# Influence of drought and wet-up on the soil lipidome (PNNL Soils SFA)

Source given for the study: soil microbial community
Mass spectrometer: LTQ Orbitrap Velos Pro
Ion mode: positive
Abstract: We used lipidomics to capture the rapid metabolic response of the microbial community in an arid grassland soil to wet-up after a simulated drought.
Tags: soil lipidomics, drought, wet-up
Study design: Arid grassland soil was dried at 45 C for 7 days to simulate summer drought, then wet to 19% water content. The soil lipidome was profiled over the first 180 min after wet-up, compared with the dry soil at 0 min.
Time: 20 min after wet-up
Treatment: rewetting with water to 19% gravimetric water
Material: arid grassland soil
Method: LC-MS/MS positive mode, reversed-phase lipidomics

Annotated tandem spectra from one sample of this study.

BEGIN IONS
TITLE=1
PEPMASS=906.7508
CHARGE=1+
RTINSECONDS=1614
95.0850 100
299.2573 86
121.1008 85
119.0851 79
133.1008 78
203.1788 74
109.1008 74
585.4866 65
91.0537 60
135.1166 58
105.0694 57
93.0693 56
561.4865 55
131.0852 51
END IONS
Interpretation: Lipid: TG 55:8 (C58H96O6, [M+NH4]+).
Peaks: 585.4866: C38H65O4+; 561.4865: C36H65O4+; 299.2573: C18H35O3+; 203.1788: C15H23+; 135.1166: C10H15+; 133.1008: C10H13+; 131.0852: C10H11+; 121.1008: C9H13+; 119.0851: C9H11+; 109.1008: C8H13+; 105.0694: C8H9+; 95.0850: C7H11+; 93.0693: C7H9+; 91.0537: C7H7+

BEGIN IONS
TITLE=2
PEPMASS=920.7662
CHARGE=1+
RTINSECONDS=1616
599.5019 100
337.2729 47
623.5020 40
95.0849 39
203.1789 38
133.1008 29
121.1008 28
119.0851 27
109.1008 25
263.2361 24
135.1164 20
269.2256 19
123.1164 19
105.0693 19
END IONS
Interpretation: triacylglycerol; TG 56:8; C59H98O6; [M+NH4]+.
Peaks: 623.5020: C41H67O4+; 599.5019: C39H67O4+; 337.2729: C21H37O3+; 269.2256: C20H29+; 263.2361: C18H31O+; 203.1789: C15H23+; 135.1164: C10H15+; 133.1008: C10H13+; 123.1164: C9H15+; 121.1008: C9H13+; 119.0851: C9H11+; 109.1008: C8H13+; 105.0693: C8H9+; 95.0849: C7H11+

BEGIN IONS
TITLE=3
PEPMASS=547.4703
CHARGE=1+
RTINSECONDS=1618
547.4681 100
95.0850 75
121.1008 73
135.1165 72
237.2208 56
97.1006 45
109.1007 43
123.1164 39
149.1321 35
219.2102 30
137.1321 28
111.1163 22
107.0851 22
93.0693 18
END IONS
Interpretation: The ion is C35H63O4+. Likely class: Glycerolipids. Estimated probability 0.97.
Peaks: 547.4681: C35H63O4+ precursor; 237.2208: C16H29O+; 219.2102: C16H27+; 149.1321: C11H17+; 137.1321: C10H17+; 135.1165: C10H15+; 123.1164: C9H15+; 121.1008: C9H13+; 111.1163: C8H15+; 109.1007: C8H13+; 107.0851: C8H11+; 97.1006: C7H13+; 95.0850: C7H11+; 93.0693: C7H9+
